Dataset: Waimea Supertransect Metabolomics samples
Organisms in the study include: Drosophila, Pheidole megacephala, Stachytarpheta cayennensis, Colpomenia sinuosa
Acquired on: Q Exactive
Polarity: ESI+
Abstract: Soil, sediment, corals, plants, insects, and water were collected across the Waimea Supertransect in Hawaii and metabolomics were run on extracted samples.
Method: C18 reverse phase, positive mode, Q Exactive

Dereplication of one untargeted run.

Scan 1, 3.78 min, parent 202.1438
Abundant (> 30 %)	97.102 [C7H13+] 107.086 [C8H11+ loss of C2H9NO3] 125.096 [C8H13O+ loss of C2H7NO2] 170.118 [C9H16NO2+ loss of CH4O]
Less abundant (10–30 %)	83.086 [C6H11+] 124.112 [C8H14N+ loss of C2H6O3] 135.081 [C9H11O+ loss of CH9NO2] 142.123 [C8H16NO+ loss of C2H4O2] 152.107 [C9H14NO+ loss of CH6O2] 153.091 [C9H13O2+ loss of CH7NO]
Low abundance (≤ 10 %)	79.055 [C6H7+] 81.070 93.070 [C7H9+]
Call: Likely formula C10H19NO3 ([M+H]+, ion C10H20NO3+). Class: Fatty Acyls. Confidence 0.99.
Ranked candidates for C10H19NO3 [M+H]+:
- methyl 9-amino-9-oxononanoate, COC(=O)CCCCCCCC(N)=O, p=42%
- 10-amino-10-oxodecanoic acid, NC(=O)CCCCCCCCC(=O)O, p=3%
- 8-amino-3,6-dimethyl-8-oxooctanoic acid, CC(CCC(C)CC(=O)O)CC(N)=O, p=3%
- other, p=52%

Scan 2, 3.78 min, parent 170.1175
Abundant (> 30 %)	79.055 [C6H7+ loss of C3H9NO2] 83.086 [C6H11+ loss of C3H5NO2] 97.102 [C7H13+ loss of C2H3NO2] 107.086 [C8H11+ loss of CH5NO2] 124.112 [C8H14N+ loss of CH2O2] 125.096 [C8H13O+ loss of CH3NO] 135.081 [C9H11O+ loss of H2O + NH3] 170.118 [precursor]
Less abundant (10–30 %)	81.070 [C6H9+ loss of C3H7NO2] 93.070 [C7H9+ loss of C2H7NO2] 100.112 [C6H14N+ loss of C3H2O2] 142.123 [C8H16NO+ loss of CO] 152.107 [C9H14NO+ loss of H2O] 153.091 [C9H13O2+ loss of NH3]
Call: Ion formula C9H16NO2+; adduct and structure open. Possibly formed in the source. Confidence 1.00.

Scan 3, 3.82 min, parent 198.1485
Abundant (> 30 %)	93.070 [C7H9+] 107.086 [C8H11+ loss of C3H9NO2] 135.117 [C10H15+ loss of CH5NO2] 138.091 [C8H12NO+ loss of C3H8O] 152.143 [C10H18N+ loss of CH2O2] 153.127 [C10H17O+ loss of CH3NO] 198.149 [precursor]
Less abundant (10–30 %)	81.071 [C6H9+] 91.055 [C7H7+] 95.086 [C7H11+] 97.065 [C6H9O+] 166.086 170.118 [C9H16NO2+ loss of C2H4] 180.138 [C11H18NO+ loss of H2O]
Call: Ion formula C11H20NO2+; adduct and structure open. Confidence 0.99.

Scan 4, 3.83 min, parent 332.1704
Abundant (> 30 %)	179.070 [C10H11O3+] 205.086 [C12H13O3+] 209.081 219.102 [C13H15O3+] 223.060 237.076 [C12H13O5+ loss of C3H13NO2] 237.112 [C13H17O4+ loss of C2H9NO3] 251.055 255.087 [C12H15O6+ loss of C3H11NO] 265.071 265.107 [C14H17O5+ loss of CH9NO2] 283.082 283.118 [C14H19O6+ loss of CH7NO] 297.134 [C15H21O6+ loss of H2O + NH3]
Call: Likely formula C15H22O7 ([M+NH4]+, ion C15H26NO7+). Confidence 0.98.

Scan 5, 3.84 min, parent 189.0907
Abundant (> 30 %)	189.091 [precursor]
Less abundant (10–30 %)	143.086 [C11H11+ loss of CH2O2] 147.080 [C10H11O+ loss of C2H2O] 161.096 [C11H13O+ loss of CO]
Low abundance (≤ 10 %)	105.070 [C8H9+ loss of C4H4O2] 117.070 [C9H9+ loss of C3H4O2] 119.086 [C9H11+ loss of C3H2O2] 128.062 [C10H8+•] 129.070 [C10H9+ loss of C2H4O2] 131.086 [C10H11+ loss of C2H2O2] 133.065 [C9H9O+ loss of C3H4O] 133.101 [C10H13+ loss of C2O2] 161.060 [C10H9O2+ loss of C2H4] 171.080 [C12H11O+ loss of H2O]
Call: Ion formula C12H13O2+; adduct and structure open. Confidence 0.99.

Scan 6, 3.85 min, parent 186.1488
Abundant (> 30 %)	95.086 [C7H11+ loss of C3H9NO2] 109.102 [C8H13+ loss of C2H7NO2] 119.086 [C9H11+ loss of CH9NO2] 137.096 [C9H13O+ loss of CH7NO] 154.123 [C9H16NO+ loss of CH4O] 186.149 [precursor]
Less abundant (10–30 %)	91.055 [C7H7+ loss of C3H13NO2] 93.070 [C7H9+ loss of C3H11NO2] 126.037 134.097 [C9H12N+ loss of CH8O2]
Low abundance (≤ 10 %)	81.070 [C6H9+] 95.049 [C6H7O+ loss of C4H13NO] 136.112 [C9H14N+ loss of CH6O2] 154.095
Call: Ion formula C10H20NO2+; adduct and structure open. Confidence 1.00.

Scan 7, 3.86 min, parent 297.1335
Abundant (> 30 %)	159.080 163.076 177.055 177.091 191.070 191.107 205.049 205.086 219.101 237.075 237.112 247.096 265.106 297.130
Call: No annotation.

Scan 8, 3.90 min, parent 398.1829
Abundant (> 30 %)	133.101 [C10H13+] 151.112 [C10H15O+] 285.113 [C17H17O4+] 303.087 [C16H15O6+ loss of C3H13NO2] 303.124 [C17H19O5+ loss of C2H9NO3] 317.138 [C18H21O5+ loss of CH7NO3] 317.175 331.118 [C18H19O6+ loss of CH9NO2] 335.149 [C18H23O6+ loss of CH5NO2] 345.137 345.164 363.144 [C19H23O7+ loss of H2O + NH3] 363.181 381.155 [C19H25O8+ loss of NH3]
Call: Likely formula C19H24O8 ([M+NH4]+, ion C19H28NO8+). Confidence 0.94.

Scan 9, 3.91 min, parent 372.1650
Abundant (> 30 %)	217.086 231.102 [C14H15O3+] 245.081 [C14H13O4+] 263.092 [C14H15O5+] 277.108 [C15H17O5+ loss of C2H9NO3] 291.123 [C16H19O5+ loss of CH7NO3] 305.102 [C16H17O6+ loss of CH9NO2] 305.139 309.134 [C16H21O6+ loss of CH5NO2] 319.154 323.113 [C16H19O7+ loss of CH7NO] 337.128 [C17H21O7+ loss of H2O + NH3] 337.165 355.139 [C17H23O8+ loss of NH3]
Call: Likely formula C17H22O8 ([M+NH4]+, ion C17H26NO8+). Confidence 0.96.

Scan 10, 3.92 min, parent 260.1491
Abundant (> 30 %)	183.102 [C10H15O3+ loss of C2H7NO2]
Less abundant (10–30 %)	193.086 [C11H13O3+ loss of CH9NO2] 225.112 [C12H17O4+ loss of H2O + NH3] 243.123 [C12H19O5+ loss of NH3]
Low abundance (≤ 10 %)	123.081 [C8H11O+] 151.075 [C9H11O2+] 155.107 165.091 [C10H13O2+ loss of C2H9NO3] 183.068 211.097 225.147
Call: Ion formula C12H22NO5+; adduct and structure open. Confidence 1.00.

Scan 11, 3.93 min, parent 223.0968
Abundant (> 30 %)	107.086 [C8H11+] 121.065 [C8H9O+] 135.081 [C9H11O+ loss of C3H4O3] 149.060 [C9H9O2+ loss of C3H6O2] 149.096 [C10H13O+ loss of C2H2O3] 163.039 [C9H7O3+ loss of C3H8O] 163.075 [C10H11O2+ loss of C2H4O2] 163.112 177.091 [C11H13O2+ loss of CH2O2] 177.127 195.102 [C11H15O3+ loss of CO] 205.122 223.096 [precursor]
Less abundant (10–30 %)	159.117
Call: Ion formula C12H15O4+; adduct and structure open. Confidence 1.00.

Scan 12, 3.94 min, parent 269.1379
Abundant (> 30 %)	121.065 [C8H9O+] 149.060 [C9H9O2+] 149.096 [C10H13O+] 163.075 [C10H11O2+] 177.055 177.091 [C11H13O2+ loss of C3H8O3] 191.070 [C11H11O3+ loss of C3H10O2] 191.107 [C12H15O2+ loss of C2H6O3] 209.081 [C11H13O4+ loss of C3H8O] 209.117 219.101 [C13H15O3+ loss of CH6O2] 237.076 237.112 [C13H17O4+ loss of CH4O] 251.127
Call: Ion formula C14H21O5+; adduct and structure open. Confidence 1.00.

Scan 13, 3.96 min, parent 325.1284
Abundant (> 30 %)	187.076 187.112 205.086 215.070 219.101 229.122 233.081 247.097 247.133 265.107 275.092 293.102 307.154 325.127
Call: No confident match or formula.

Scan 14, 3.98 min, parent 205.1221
Abundant (> 30 %)	107.050 [C7H7O+ loss of C6H10O] 159.117 [C12H15+ loss of CH2O2] 163.075 [C10H11O2+ loss of C3H6] 205.122 [precursor]
Less abundant (10–30 %)	91.055 [C7H7+] 117.070 [C9H9+ loss of C4H8O2] 119.086 [C9H11+ loss of C4H6O2] 131.086 [C10H11+ loss of C3H6O2] 145.101 [C11H13+ loss of C2H4O2] 177.091 [C11H13O2+ loss of C2H4] 187.112 [C13H15O+ loss of H2O]
Low abundance (≤ 10 %)	105.070 [C8H9+] 138.019 164.107
Call: Ion formula C13H17O2+; adduct and structure open. Class: Phenylpropanoic acids. Confidence 1.00.

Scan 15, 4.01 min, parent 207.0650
Abundant (> 30 %)	175.039 [C10H7O3+ loss of CH4O] 193.050 [C10H9O4+ loss of CH2]
Less abundant (10–30 %)	147.044 [C9H7O2+ loss of C2H4O2] 207.065 [precursor]
Low abundance (≤ 10 %)	91.055 105.070 [C8H9+] 119.086 133.101 147.080 161.096 161.133 189.055 [C11H9O3+ loss of H2O] 189.091 189.127
Call: Level 3: related to the [M+H-H2O]+ ion of IsoFerulic acid, COc1ccc(C=CC(=O)O)cc1O, with +CH2O (+30.0106 Da). That gives C11H11O4+. The link is tentative.

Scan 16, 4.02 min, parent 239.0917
Abundant (> 30 %)	105.070 [C8H9+] 119.086 [C9H11+] 133.101 [C10H13+] 137.096 [C9H13O+] 147.044 [C9H7O2+ loss of C3H8O3] 151.076 [C9H11O2+ loss of C3H4O3] 161.096 [C11H13O+ loss of CH2O4] 165.091 [C10H13O2+ loss of C2H2O3] 179.070 [C10H11O3+ loss of C2H4O2] 179.107 193.122 207.066 [C11H11O4+ loss of CH4O] 207.101 221.117
Call: Ion formula C12H15O5+; adduct and structure open. Confidence 1.00.

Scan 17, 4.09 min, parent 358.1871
Abundant (> 30 %)	221.081 231.065 245.117 [C15H17O3+] 249.076 249.113 [C14H17O4+] 263.092 [C14H15O5+ loss of C3H13NO2] 263.128 [C15H19O4+ loss of C2H9NO3] 277.071 281.102 [C14H17O6+ loss of C3H11NO] 291.123 [C16H19O5+ loss of CH9NO2] 305.139 [C17H21O5+ loss of 2 H2O + NH3] 309.097 309.134 [C16H21O6+ loss of CH7NO] 323.149 [C17H23O6+ loss of H2O + NH3]
Call: Likely formula C17H24O7 ([M+NH4]+, ion C17H28NO7+). Class: Prenol lipids. Confidence 0.97.

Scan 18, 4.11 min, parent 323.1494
Abundant (> 30 %)	189.091 [C12H13O2+] 203.070 [C12H11O3+] 203.107 [C13H15O2+] 217.086 [C13H13O3+] 217.122 [C14H17O2+] 231.065 231.101 245.117 [C15H17O3+ loss of C2H6O3] 263.092 [C14H15O5+ loss of C3H8O] 263.128 [C15H19O4+ loss of C2H4O2] 291.087 291.124 [C16H19O5+ loss of CH4O] 305.139 [C17H21O5+ loss of H2O] 323.148 [precursor]
Call: Ion formula C17H23O6+; adduct and structure open. Confidence 1.00.

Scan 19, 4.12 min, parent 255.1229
Abundant (> 30 %)	135.081 [C9H11O+] 163.075 [C10H11O2+ loss of C3H8O3] 191.070 [C11H11O3+ loss of C2H8O2] 195.065 [C10H11O4+ loss of C3H8O] 195.102 [C11H15O3+ loss of C2H4O2] 223.096 [C12H15O4+ loss of CH4O]
Less abundant (10–30 %)	107.086 [C8H11+] 121.065 [C8H9O+] 135.044 [C8H7O2+] 149.060 [C9H9O2+] 163.039 177.091 [C11H13O2+ loss of C2H6O3] 181.086 [C10H13O3+ loss of C3H6O2] 223.062
Call: Likely formula C13H18O5 ([M+H]+, ion C13H19O5+). Confidence 0.87.

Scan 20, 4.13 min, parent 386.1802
Abundant (> 30 %)	231.101 259.097 [C15H15O4+] 273.112 [C16H17O4+] 277.071 277.107 [C15H17O5+] 291.123 [C16H19O5+ loss of C2H9NO3] 305.103 [C16H17O6+ loss of C2H11NO2] 309.097 [C15H17O7+ loss of C3H11NO] 309.134 [C16H21O6+ loss of C2H7NO2] 319.118 [C17H19O6+ loss of CH9NO2] 337.091 337.129 [C17H21O7+ loss of CH7NO] 351.144 [C18H23O7+ loss of H2O + NH3] 351.181
Call: Likely formula C18H24O8 ([M+NH4]+, ion C18H28NO8+). Confidence 0.94.

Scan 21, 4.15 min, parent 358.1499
Abundant (> 30 %)	203.070 221.081 [C12H13O4+] 231.102 [C14H15O3+] 245.117 [C15H17O3+] 249.076 [C13H13O5+] 263.092 [C14H15O5+ loss of C2H9NO3] 263.128 [C15H19O4+ loss of CH5NO4] 277.073 [C14H13O6+ loss of C2H11NO2] 281.103 [C14H17O6+ loss of C2H7NO2] 291.087 [C15H15O6+ loss of CH9NO2] 291.123 309.097 [C15H17O7+ loss of CH7NO] 309.134 323.150
Call: Likely formula C16H20O8 ([M+NH4]+, ion C16H24NO8+). Confidence 0.95.

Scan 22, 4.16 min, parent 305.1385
Abundant (> 30 %)	245.080 [C14H13O4+ loss of C3H8O] 245.116 305.139 [precursor]
Less abundant (10–30 %)	157.101 [C12H13+] 171.116 185.096 [C13H13O+] 199.112 [C14H15O+] 213.054 217.122 [C14H17O2+ loss of C3H4O3] 227.107 [C15H15O2+ loss of C2H6O3] 273.078 287.093 287.129 [C17H19O4+ loss of H2O] 287.165
Call: Ion formula C17H21O5+; adduct and structure open. Confidence 0.94.

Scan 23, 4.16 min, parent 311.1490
Abundant (> 30 %)	163.075 [C10H11O2+] 173.096 [C12H13O+] 191.069 215.107 [C14H15O2+ loss of C2H8O4] 219.064 219.101 233.117 [C14H17O3+ loss of C2H6O3] 247.060 251.091 251.127 252.232 261.113 [C15H17O4+ loss of CH6O2] 279.087 279.123 [C15H19O5+ loss of CH4O]
Call: Likely formula C16H22O6 ([M+H]+, ion C16H23O6+). Confidence 0.94.

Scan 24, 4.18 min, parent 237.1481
Abundant (> 30 %)	237.148 [precursor]
Less abundant (10–30 %)	121.065 [C8H9O+] 135.080 [C9H11O+] 159.117 [C12H15+ loss of C2H6O3] 163.075 [C10H11O2+ loss of C4H10O] 177.055 177.091 [C11H13O2+ loss of C3H8O] 177.127 [C12H17O+ loss of C2H4O2] 181.086 [C10H13O3+ loss of C4H8] 219.138 [C14H19O2+ loss of H2O]
Low abundance (≤ 10 %)	131.086 [C10H11+] 149.096 [C10H13O+ loss of C4H8O2] 191.107 [C12H15O2+ loss of C2H6O] 205.086
Call: Likely formula C14H20O3 ([M+H]+, ion C14H21O3+). Confidence 0.88.

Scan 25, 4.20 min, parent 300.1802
Abundant (> 30 %)	223.133 [C13H19O3+ loss of C2H7NO2] 265.143 [C15H21O4+ loss of H2O + NH3] 283.154 [C15H23O5+ loss of NH3]
Less abundant (10–30 %)	181.086 [C10H13O3+] 181.122 [C11H17O2+] 205.122 [C13H17O2+ loss of C2H9NO3] 225.112 [C12H17O4+ loss of C3H9NO] 237.149 [C14H21O3+ loss of CH5NO2]
Low abundance (≤ 10 %)	107.086 [C8H11+] 113.060 [C6H9O2+] 123.081 [C8H11O+] 125.096 [C8H13O+] 207.102 [C12H15O3+ loss of C3H11NO2] 247.133 [C15H19O3+ loss of 2 H2O + NH3]
Call: Likely formula C15H22O5 ([M+NH4]+, ion C15H26NO5+). Confidence 0.99.

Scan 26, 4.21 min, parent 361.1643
Abundant (> 30 %)	361.164 [precursor]
Less abundant (10–30 %)	95.050 [C6H7O+] 135.080 [C9H11O+] 163.076 [C10H11O2+] 191.070 [C11H11O3+] 219.066 [C12H11O4+] 280.089 283.133 [C18H19O3+ loss of C2H6O3] 301.145 [C18H21O4+ loss of C2H4O2] 312.115 315.160 [C19H23O4+ loss of CH2O2] 329.140 [C19H21O5+ loss of CH4O] 343.155 [C20H23O5+ loss of H2O] 343.188
Call: Ion formula C20H25O6+; adduct and structure open. Confidence 1.00.

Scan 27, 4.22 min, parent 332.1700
Abundant (> 30 %)	163.075 [C10H11O2+] 177.091 [C11H13O2+] 181.086 [C10H13O3+] 191.070 195.102 [C11H15O3+] 205.086 [C12H13O3+] 223.097 [C12H15O4+] 233.081 [C13H13O4+ loss of C2H13NO3] 237.112 [C13H17O4+ loss of C2H9NO3] 251.091 [C13H15O5+ loss of C2H11NO2] 255.123 [C13H19O5+ loss of C2H7NO2] 265.108 [C14H17O5+ loss of CH9NO2] 283.082 283.118 [C14H19O6+ loss of CH7NO]
Call: Likely formula C15H22O7 ([M+NH4]+, ion C15H26NO7+). Confidence 0.95.

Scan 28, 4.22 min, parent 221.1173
Abundant (> 30 %)	85.029 [C4H5O2+] 161.096 [C11H13O+ loss of C2H4O2] 165.055 [C9H9O3+ loss of C4H8] 203.107 [C13H15O2+ loss of H2O]
Less abundant (10–30 %)	83.050 [C5H7O+] 105.070 [C8H9+] 133.101 [C10H13+ loss of C3H4O3] 137.096 [C9H13O+ loss of C4H4O2] 161.060 [C10H9O2+ loss of C3H8O] 163.075 [C10H11O2+ loss of C3H6O] 189.055 221.117 [precursor]
Low abundance (≤ 10 %)	119.086 [C9H11+] 147.080 [C10H11O+ loss of C3H6O2]
Call: Ion formula C13H17O3+; adduct and structure open. Confidence 1.00.

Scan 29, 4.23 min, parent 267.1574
Abundant (> 30 %)	119.086 [C9H11+] 133.101 [C10H13+] 147.080 [C10H11O+] 175.075 189.091 [C12H13O2+ loss of C3H10O2] 207.102 [C12H15O3+ loss of C3H8O] 235.097 249.149 [C15H21O3+ loss of H2O]
Less abundant (10–30 %)	105.070 [C8H9+] 161.060 161.096 [C11H13O+] 179.070 [C10H11O3+ loss of C5H12O] 203.070 207.066
Call: Ion formula C15H23O4+; adduct and structure open. Confidence 0.99.

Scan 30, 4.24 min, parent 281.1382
Abundant (> 30 %)	161.060 [C10H9O2+] 161.096 [C11H13O+] 175.112 [C12H15O+] 189.055 189.091 [C12H13O2+ loss of C3H8O3] 203.107 [C13H15O2+ loss of C2H6O3] 221.081 [C12H13O4+ loss of C3H8O] 221.117 [C13H17O3+ loss of C2H4O2] 231.102 [C14H15O3+ loss of CH6O2] 235.133 [C14H19O3+ loss of CH2O2] 249.076 249.113 [C14H17O4+ loss of CH4O] 263.128 [C15H19O4+ loss of H2O] 281.139 [precursor]
Call: Likely formula C15H20O5 ([M+H]+, ion C15H21O5+). Confidence 0.84.

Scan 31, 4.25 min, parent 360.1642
Abundant (> 30 %)	191.070 [C11H11O3+] 205.087 219.065 233.081 [C13H13O4+] 233.117 [C14H17O3+] 247.060 [C13H11O5+] 247.133 [C15H19O3+] 251.091 [C13H15O5+] 261.076 [C14H13O5+ loss of C2H13NO3] 265.107 [C14H17O5+ loss of C2H9NO3] 279.087 [C14H15O6+ loss of C2H11NO2] 293.103 [C15H17O6+ loss of CH9NO2] 293.138 311.113 [C15H19O7+ loss of CH7NO]
Call: Likely formula C16H22O8 ([M+NH4]+, ion C16H26NO8+). Confidence 0.98.

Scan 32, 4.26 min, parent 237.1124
Abundant (> 30 %)	107.086 [C8H11+] 121.102 [C9H13+] 131.086 [C10H11+] 135.081 [C9H11O+] 149.096 [C10H13O+ loss of C3H4O3] 159.080 [C11H11O+ loss of C2H6O3] 163.075 [C10H11O2+ loss of C3H6O2] 177.055 [C10H9O3+ loss of C3H8O] 177.091 [C11H13O2+ loss of C2H4O2] 191.107 [C12H15O2+ loss of CH2O2] 194.096 205.086 [C12H13O3+ loss of CH4O] 219.138 237.113 [precursor]
Call: Ion formula C13H17O4+; adduct and structure open. Confidence 1.00. May be an in-source fragment of 27.

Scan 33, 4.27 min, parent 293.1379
Abundant (> 30 %)	159.080 [C11H11O+] 159.117 [C12H15+] 173.060 [C11H9O2+] 173.096 [C12H13O+] 187.112 [C13H15O+] 201.091 [C13H13O2+ loss of C3H8O3] 205.086 [C12H13O3+ loss of C4H8O2] 215.107 [C14H15O2+ loss of C2H6O3] 233.081 [C13H13O4+ loss of C3H8O] 233.117 [C14H17O3+ loss of C2H4O2] 261.076 261.113 [C15H17O4+ loss of CH4O] 275.128 [C16H19O4+ loss of H2O] 293.138 [precursor]
Call: Ion formula C16H21O5+; adduct and structure open. Confidence 1.00.
